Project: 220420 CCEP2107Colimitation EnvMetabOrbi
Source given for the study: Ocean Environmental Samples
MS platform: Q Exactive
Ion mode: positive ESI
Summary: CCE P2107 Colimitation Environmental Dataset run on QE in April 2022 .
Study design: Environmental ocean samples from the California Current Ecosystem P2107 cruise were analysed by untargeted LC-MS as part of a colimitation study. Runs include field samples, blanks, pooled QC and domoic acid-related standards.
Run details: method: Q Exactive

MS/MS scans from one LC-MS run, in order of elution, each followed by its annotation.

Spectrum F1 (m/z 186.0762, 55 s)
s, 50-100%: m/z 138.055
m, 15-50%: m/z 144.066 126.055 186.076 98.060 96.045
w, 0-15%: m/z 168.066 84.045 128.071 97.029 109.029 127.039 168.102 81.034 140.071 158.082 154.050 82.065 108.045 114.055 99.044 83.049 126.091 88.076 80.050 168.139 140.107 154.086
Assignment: Composition C8H12NO4+; not identified further. Possibly formed in the source.
Peaks: 84.045 C4H6NO+ loss of C4H6O3; 96.045 C5H6NO+ loss of C3H6O3; 97.029 C5H5O2+ loss of C3H7NO2; 98.060 C5H8NO+ loss of C3H4O3; 109.029 C6H5O2+ loss of C2H7NO2; 126.055 C6H8NO2+ loss of C2H4O2; 127.039 C6H7O3+ loss of C2H5NO; 128.071 C6H10NO2+ loss of C2H2O2; 138.055 C7H8NO2+ loss of CH4O2; 144.066 C6H10NO3+ loss of C2H2O; 168.066 C8H10NO3+ loss of H2O; 186.076 precursor

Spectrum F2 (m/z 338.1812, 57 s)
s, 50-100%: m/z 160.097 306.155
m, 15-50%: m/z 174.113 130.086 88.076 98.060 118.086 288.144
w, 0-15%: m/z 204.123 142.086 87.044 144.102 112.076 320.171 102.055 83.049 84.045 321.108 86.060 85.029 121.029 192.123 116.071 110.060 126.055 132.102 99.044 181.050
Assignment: Unknown.

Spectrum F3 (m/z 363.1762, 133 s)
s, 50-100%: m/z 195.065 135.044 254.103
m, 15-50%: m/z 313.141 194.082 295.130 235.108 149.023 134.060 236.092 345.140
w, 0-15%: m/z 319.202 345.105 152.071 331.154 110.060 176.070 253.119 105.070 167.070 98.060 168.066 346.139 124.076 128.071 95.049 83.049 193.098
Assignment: Likely formula C15H26N2O8 ([M+H]+, ion C15H27N2O8+). Likely class: Organooxygen compounds.
Peaks: 83.049 C5H7O+; 95.049 C6H7O+; 98.060 C5H8NO+; 105.070 C8H9+; 110.060 C6H8NO+; 124.076 C7H10NO+; 128.071 C6H10NO2+; 134.060 C8H8NO+; 135.044 C8H7O2+; 149.023 C8H5O3+; 152.071 C8H10NO2+; 167.070 C9H11O3+ loss of C6H16N2O5; 168.066 C8H10NO3+ loss of C7H17NO5; 176.070 C10H10NO2+ loss of C5H17NO6; 193.098 C10H13N2O2+ loss of C5H14O6; 194.082 C10H12NO3+ loss of C5H15NO5; 195.065 C10H11O4+ loss of C5H16N2O4; 235.108 C12H15N2O3+ loss of C3H12O5; 236.092 C12H14NO4+ loss of C3H13NO4; 253.119 C12H17N2O4+ loss of C3H10O4; 254.103 C12H16NO5+ loss of C3H11NO3; 295.130 C14H19N2O5+ loss of CH8O3; 313.141 C14H21N2O6+ loss of CH6O2
Candidates for C15H26N2O8 [M+H]+, with the chance of each: COC(=O)C1(OC)CC(O)C(NC(C)=O)C(C(NC(C)=O)C(C)O)O1 (in silico) (14%); not listed (86%)

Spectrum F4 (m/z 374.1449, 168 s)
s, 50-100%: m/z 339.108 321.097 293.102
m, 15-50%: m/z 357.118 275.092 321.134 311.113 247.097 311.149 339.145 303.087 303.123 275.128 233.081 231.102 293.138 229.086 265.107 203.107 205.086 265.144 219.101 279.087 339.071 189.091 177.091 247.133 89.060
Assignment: Unknown.

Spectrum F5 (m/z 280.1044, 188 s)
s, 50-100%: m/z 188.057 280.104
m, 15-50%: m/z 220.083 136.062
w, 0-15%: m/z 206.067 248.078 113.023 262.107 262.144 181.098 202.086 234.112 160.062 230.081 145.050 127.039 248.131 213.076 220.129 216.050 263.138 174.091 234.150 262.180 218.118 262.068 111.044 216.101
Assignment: Likely formula C11H13N5O4 ([M+H]+, ion C11H14N5O4+).
Peaks: 113.023 C5H5O3+ loss of C6H9N5O; 136.062 C5H6N5+ loss of C6H8O4; 188.057 C8H6N5O+ loss of C3H8O3; 206.067 C8H8N5O2+ loss of C3H6O2; 220.083 C9H10N5O2+ loss of C2H4O2; 248.078 C10H10N5O3+ loss of CH4O; 280.104 precursor
Candidates for C11H13N5O4 [M+H]+, with the chance of each: COC(=O)CC(Nc1ncnc2nc[nH]c12)C(=O)OC (in silico) (17%); not listed (83%)

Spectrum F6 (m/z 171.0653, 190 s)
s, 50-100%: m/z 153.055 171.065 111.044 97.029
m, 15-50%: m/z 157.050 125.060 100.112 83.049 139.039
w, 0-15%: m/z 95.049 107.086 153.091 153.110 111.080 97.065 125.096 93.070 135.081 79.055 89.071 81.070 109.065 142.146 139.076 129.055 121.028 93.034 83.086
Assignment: Composition C8H11O4+; not identified further.
Peaks: 79.055 C6H7+ loss of C2H4O4; 81.070 C6H9+ loss of C2H2O4; 83.049 C5H7O+ loss of C3H4O3; 93.070 C7H9+ loss of CH2O4; 95.049 C6H7O+ loss of C2H4O3; 97.029 C5H5O2+ loss of C3H6O2; 97.065 C6H9O+ loss of C2H2O3; 109.065 C7H9O+ loss of CH2O3; 111.044 C6H7O2+ loss of C2H4O2; 125.060 C7H9O2+ loss of CH2O2; 139.039 C7H7O3+ loss of CH4O; 153.055 C8H9O3+ loss of H2O; 157.050 C7H9O4+ loss of CH2; 171.065 precursor

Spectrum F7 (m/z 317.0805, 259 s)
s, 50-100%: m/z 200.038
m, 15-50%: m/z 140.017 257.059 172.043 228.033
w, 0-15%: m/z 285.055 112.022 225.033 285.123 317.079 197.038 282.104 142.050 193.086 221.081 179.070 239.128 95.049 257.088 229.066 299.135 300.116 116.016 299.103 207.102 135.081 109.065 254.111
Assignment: Likely formula C12H16N2O6S ([M+H]+, ion C12H17N2O6S+). Likely class: Carboxylic acids and derivatives.
Peaks: 112.022 C5H6NS+; 140.017 C6H6NOS+ loss of C6H11NO5; 172.043 C7H10NO2S+ loss of C5H7NO4; 200.038 C8H10NO3S+ loss of C4H7NO3; 225.033 C9H9N2O3S+ loss of C3H8O3; 228.033 C9H10NO4S+ loss of C3H7NO2; 257.059 C10H13N2O4S+ loss of C2H4O2; 285.055 C11H13N2O5S+ loss of CH4O; 317.079 precursor
Candidates for C12H16N2O6S [M+H]+, with the chance of each: COC(=O)CNC(=O)C1CSC2(C(=O)OC)CCC(=O)N12 (in silico) (11%); not listed (89%)

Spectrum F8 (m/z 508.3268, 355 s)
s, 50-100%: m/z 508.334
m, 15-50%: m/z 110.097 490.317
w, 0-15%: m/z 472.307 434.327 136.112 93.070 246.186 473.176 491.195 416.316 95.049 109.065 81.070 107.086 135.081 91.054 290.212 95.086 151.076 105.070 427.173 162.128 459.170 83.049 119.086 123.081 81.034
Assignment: No annotation.

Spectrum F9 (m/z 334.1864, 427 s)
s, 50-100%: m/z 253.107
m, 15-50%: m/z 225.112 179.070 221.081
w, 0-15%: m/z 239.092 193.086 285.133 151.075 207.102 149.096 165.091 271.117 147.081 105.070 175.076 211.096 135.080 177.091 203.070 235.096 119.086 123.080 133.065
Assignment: Likely formula C15H24O7 ([M+NH4]+, ion C15H28NO7+).
Peaks: 151.075 C9H11O2+ loss of C6H17NO5; 179.070 C10H11O3+ loss of C5H17NO4; 207.102 C12H15O3+ loss of C3H13NO4; 221.081 C12H13O4+ loss of C3H15NO3; 225.112 C12H17O4+ loss of C3H11NO3; 239.092 C12H15O5+ loss of C3H13NO2; 253.107 C13H17O5+ loss of C2H11NO2; 285.133 C14H21O6+ loss of CH7NO

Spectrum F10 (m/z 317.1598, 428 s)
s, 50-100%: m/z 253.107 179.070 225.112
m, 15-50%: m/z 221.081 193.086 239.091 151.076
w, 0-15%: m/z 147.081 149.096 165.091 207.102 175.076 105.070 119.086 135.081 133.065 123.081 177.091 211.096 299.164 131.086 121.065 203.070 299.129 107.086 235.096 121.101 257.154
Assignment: Likely formula C15H24O7 ([M+H]+, ion C15H25O7+).
Peaks: 105.070 C8H9+; 119.086 C9H11+ loss of C6H14O7; 123.081 C8H11O+ loss of C7H14O6; 133.065 C9H9O+ loss of C6H16O6; 135.081 C9H11O+ loss of C6H14O6; 147.081 C10H11O+ loss of C5H14O6; 149.096 C10H13O+ loss of C5H12O6; 151.076 C9H11O2+ loss of C6H14O5; 165.091 C10H13O2+ loss of C5H12O5; 207.102 C12H15O3+ loss of C3H10O4; 211.096 C11H15O4+ loss of C4H10O3; 221.081 C12H13O4+ loss of C3H12O3; 225.112 C12H17O4+ loss of C3H8O3; 239.091 C12H15O5+ loss of C3H10O2; 253.107 C13H17O5+ loss of C2H8O2

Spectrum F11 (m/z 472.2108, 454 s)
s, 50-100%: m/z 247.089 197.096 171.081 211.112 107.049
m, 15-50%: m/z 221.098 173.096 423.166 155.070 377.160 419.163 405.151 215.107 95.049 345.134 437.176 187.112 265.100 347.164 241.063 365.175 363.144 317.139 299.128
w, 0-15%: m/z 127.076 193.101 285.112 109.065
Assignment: Composition C23H35ClNO7+; not identified further.
Peaks: 95.049 C6H7O+; 107.049 C7H7O+; 109.065 C7H9O+; 127.076 C7H11O2+; 155.070 C8H11O3+; 171.081 C12H11O+; 173.096 C12H13O+; 187.112 C13H15O+; 193.101 C15H13+; 197.096 C14H13O+; 211.112 C15H15O+; 215.107 C14H15O2+; 221.098 C13H16ClN+•; 241.063 C12H14ClO3+; 247.089 C15H16ClO+; 265.100 C15H18ClO2+; 285.112 C14H20ClNO3+•; 299.128 C15H22ClNO3+•; 317.139 C15H24ClNO4+•; 345.134 C16H24ClNO5+•; 363.144 C16H26ClNO6+•; 365.175 C20H28ClNO3+•; 377.160 C17H28ClNO6+•; 419.163 C23H28ClO5+ loss of 2 H2O + NH3

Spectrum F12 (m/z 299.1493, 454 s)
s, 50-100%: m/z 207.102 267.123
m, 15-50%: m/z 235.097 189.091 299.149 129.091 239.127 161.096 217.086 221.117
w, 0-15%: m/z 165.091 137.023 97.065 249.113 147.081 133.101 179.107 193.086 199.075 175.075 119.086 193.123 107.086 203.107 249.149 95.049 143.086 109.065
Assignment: Likely formula C15H22O6 ([M+H]+, ion C15H23O6+).
Peaks: 95.049 C6H7O+; 97.065 C6H9O+; 107.086 C8H11+ loss of C7H12O6; 109.065 C7H9O+ loss of C8H14O5; 119.086 C9H11+ loss of C6H12O6; 129.091 C7H13O2+ loss of C8H10O4; 133.101 C10H13+ loss of C5H10O6; 137.023 C7H5O3+ loss of C8H18O3; 143.086 C11H11+ loss of C4H12O6; 147.081 C10H11O+ loss of C5H12O5; 161.096 C11H13O+ loss of C4H10O5; 165.091 C10H13O2+ loss of C5H10O4; 179.107 C11H15O2+ loss of C4H8O4; 189.091 C12H13O2+ loss of C3H10O4; 193.086 C11H13O3+ loss of C4H10O3; 193.123 C12H17O2+ loss of C3H6O4; 199.075 C13H11O2+ loss of C2H12O4; 203.107 C13H15O2+ loss of C2H8O4; 207.102 C12H15O3+ loss of C3H8O3; 217.086 C13H13O3+ loss of C2H10O3; 221.117 C13H17O3+ loss of C2H6O3; 235.097 C13H15O4+ loss of C2H8O2; 239.127 C13H19O4+ loss of C2H4O2; 249.113 C14H17O4+ loss of CH6O2; 267.123 C14H19O5+ loss of CH4O; 299.149 precursor

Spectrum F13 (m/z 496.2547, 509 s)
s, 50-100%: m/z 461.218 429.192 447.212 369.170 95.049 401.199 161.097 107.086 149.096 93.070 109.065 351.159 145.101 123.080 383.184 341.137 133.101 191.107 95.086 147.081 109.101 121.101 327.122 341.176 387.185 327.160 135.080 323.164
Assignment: Composition C25H38NO9+; not identified further.
Peaks: 93.070 C7H9+; 95.049 C6H7O+; 95.086 C7H11+; 107.086 C8H11+; 109.065 C7H9O+; 109.101 C8H13+; 121.101 C9H13+; 123.080 C8H11O+; 133.101 C10H13+; 135.080 C9H11O+; 145.101 C11H13+; 147.081 C10H11O+; 149.096 C10H13O+; 161.097 C11H13O+; 191.107 C12H15O2+; 351.159 C22H23O4+ loss of C3H15NO5; 369.170 C22H25O5+ loss of C3H13NO4; 429.192 C24H29O7+ loss of CH9NO2; 461.218 C25H33O8+ loss of H2O + NH3

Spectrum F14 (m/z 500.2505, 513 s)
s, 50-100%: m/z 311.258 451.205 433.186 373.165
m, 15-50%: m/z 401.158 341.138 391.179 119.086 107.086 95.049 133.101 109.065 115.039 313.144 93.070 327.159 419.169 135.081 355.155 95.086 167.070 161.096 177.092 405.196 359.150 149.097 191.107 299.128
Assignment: Likely formula C24H34O10 ([M+NH4]+, ion C24H38NO10+).
Peaks: 93.070 C7H9+; 95.049 C6H7O+; 95.086 C7H11+; 107.086 C8H11+; 109.065 C7H9O+; 115.039 C5H7O3+; 119.086 C9H11+; 133.101 C10H13+; 135.081 C9H11O+; 149.097 C10H13O+; 161.096 C11H13O+; 167.070 C9H11O3+; 177.092 C11H13O2+; 191.107 C12H15O2+; 311.258 C19H35O3+ loss of C5H3NO7; 355.155 C21H23O5+ loss of C3H15NO5; 373.165 C21H25O6+ loss of C3H13NO4; 433.186 C23H29O8+ loss of CH9NO2

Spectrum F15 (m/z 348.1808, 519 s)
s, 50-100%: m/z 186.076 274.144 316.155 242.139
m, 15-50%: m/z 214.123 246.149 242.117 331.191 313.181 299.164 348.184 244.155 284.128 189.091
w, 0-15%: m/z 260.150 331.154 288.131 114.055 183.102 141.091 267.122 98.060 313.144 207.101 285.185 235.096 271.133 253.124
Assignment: Ion formula probably C19H26NO5+.
Peaks: 98.060 C5H8NO+; 114.055 C5H8NO2+; 141.091 C8H13O2+; 183.102 C10H15O3+ loss of C9H11NO2; 186.076 C8H12NO4+ loss of C11H14O; 189.091 C12H13O2+ loss of C7H13NO3; 207.101 C12H15O3+ loss of C7H11NO2; 214.123 C14H16NO+ loss of C5H10O4; 235.096 C13H15O4+ loss of C6H11NO; 242.117 C15H16NO2+ loss of C4H10O3; 242.139 C12H20NO4+ loss of C7H6O; 244.155 C12H22NO4+ loss of C7H4O; 246.149 C15H20NO2+ loss of C4H6O3; 260.150 C12H22NO5+ loss of C7H4; 271.133 C17H19O3+ loss of C2H7NO2; 274.144 C16H20NO3+ loss of C3H6O2; 284.128 C17H18NO3+ loss of C2H8O2; 313.144 C19H21O4+ loss of H2O + NH3; 316.155 C18H22NO4+ loss of CH4O; 331.154 C19H23O5+ loss of NH3; 348.184 precursor

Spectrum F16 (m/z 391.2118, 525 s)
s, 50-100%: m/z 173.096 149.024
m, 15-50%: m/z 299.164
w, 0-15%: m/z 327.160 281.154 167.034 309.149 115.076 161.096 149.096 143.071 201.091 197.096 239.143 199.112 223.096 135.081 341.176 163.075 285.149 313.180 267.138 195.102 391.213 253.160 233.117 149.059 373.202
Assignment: Composition C22H31O6+; not identified further.
Peaks: 115.076 C6H11O2+; 143.071 C7H11O3+; 149.024 C8H5O3+; 149.096 C10H13O+; 161.096 C11H13O+; 167.034 C8H7O4+; 173.096 C12H13O+; 201.091 C13H13O2+ loss of C9H18O4; 281.154 C19H21O2+ loss of C3H10O4; 299.164 C19H23O3+ loss of C3H8O3; 309.149 C20H21O3+ loss of C2H10O3; 327.160 C20H23O4+ loss of C2H8O2; 391.213 precursor

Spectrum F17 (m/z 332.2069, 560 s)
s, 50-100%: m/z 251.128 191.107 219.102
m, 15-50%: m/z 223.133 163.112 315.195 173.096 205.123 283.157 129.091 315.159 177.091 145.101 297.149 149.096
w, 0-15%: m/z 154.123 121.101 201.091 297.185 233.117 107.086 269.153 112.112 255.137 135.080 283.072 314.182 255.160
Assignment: Likely formula C16H26O6 ([M+NH4]+, ion C16H30NO6+).
Peaks: 107.086 C8H11+; 121.101 C9H13+; 129.091 C7H13O2+; 135.080 C9H11O+ loss of C7H19NO5; 145.101 C11H13+ loss of C5H17NO6; 149.096 C10H13O+ loss of C6H17NO5; 154.123 C9H16NO+ loss of C7H14O5; 163.112 C11H15O+ loss of C5H15NO5; 173.096 C12H13O+ loss of C4H17NO5; 177.091 C11H13O2+ loss of C5H17NO4; 201.091 C13H13O2+ loss of C3H17NO4; 205.123 C13H17O2+ loss of C3H13NO4; 219.102 C13H15O3+ loss of C3H15NO3; 223.133 C13H19O3+ loss of C3H11NO3; 233.117 C14H17O3+ loss of C2H13NO3; 251.128 C14H19O4+ loss of C2H11NO2; 255.160 C14H23O4+ loss of C2H7NO2

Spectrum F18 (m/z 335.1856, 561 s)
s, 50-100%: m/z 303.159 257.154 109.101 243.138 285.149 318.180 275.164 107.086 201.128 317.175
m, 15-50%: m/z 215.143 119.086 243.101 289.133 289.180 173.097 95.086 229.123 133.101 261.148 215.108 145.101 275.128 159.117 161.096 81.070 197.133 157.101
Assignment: No annotation.

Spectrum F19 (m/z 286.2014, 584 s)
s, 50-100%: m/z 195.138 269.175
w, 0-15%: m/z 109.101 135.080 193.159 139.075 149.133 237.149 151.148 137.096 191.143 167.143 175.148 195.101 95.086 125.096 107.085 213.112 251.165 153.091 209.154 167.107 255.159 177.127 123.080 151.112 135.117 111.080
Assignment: Composition C15H28NO4+; not identified further.
Peaks: 109.101 C8H13+ loss of C7H15NO4; 135.080 C9H11O+ loss of C6H17NO3; 137.096 C9H13O+ loss of C6H15NO3; 139.075 C8H11O2+ loss of C7H17NO2; 149.133 C11H17+ loss of C4H11NO4; 151.148 C11H19+ loss of C4H9NO4; 167.143 C11H19O+ loss of C4H9NO3; 191.143 C13H19O+ loss of C2H9NO3; 193.159 C13H21O+ loss of C2H7NO3; 195.138 C12H19O2+ loss of C3H9NO2; 237.149 C14H21O3+ loss of CH7NO; 269.175 C15H25O4+ loss of NH3

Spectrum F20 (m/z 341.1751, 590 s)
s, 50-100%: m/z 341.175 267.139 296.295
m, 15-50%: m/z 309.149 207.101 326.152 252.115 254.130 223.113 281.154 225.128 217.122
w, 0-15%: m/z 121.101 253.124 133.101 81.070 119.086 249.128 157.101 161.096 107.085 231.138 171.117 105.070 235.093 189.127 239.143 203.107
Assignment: Composition C21H25O4+; not identified further.
Peaks: 81.070 C6H9+; 105.070 C8H9+; 107.085 C8H11+; 119.086 C9H11+; 121.101 C9H13+; 133.101 C10H13+; 157.101 C12H13+ loss of C9H12O4; 161.096 C11H13O+ loss of C10H12O3; 171.117 C13H15+ loss of C8H10O4; 189.127 C13H17O+ loss of C8H8O3; 203.107 C13H15O2+ loss of C8H10O2; 207.101 C12H15O3+ loss of C9H10O; 217.122 C14H17O2+ loss of C7H8O2; 223.113 C16H15O+ loss of C5H10O3; 225.128 C16H17O+ loss of C5H8O3; 231.138 C15H19O2+ loss of C6H6O2; 239.143 C17H19O+ loss of C4H6O3; 249.128 C18H17O+ loss of C3H8O3; 252.115 C17H16O2+•; 254.130 C17H18O2+•; 267.139 C18H19O2+ loss of C3H6O2; 281.154 C19H21O2+ loss of C2H4O2; 309.149 C20H21O3+ loss of CH4O; 326.152 C20H22O4+•; 341.175 precursor
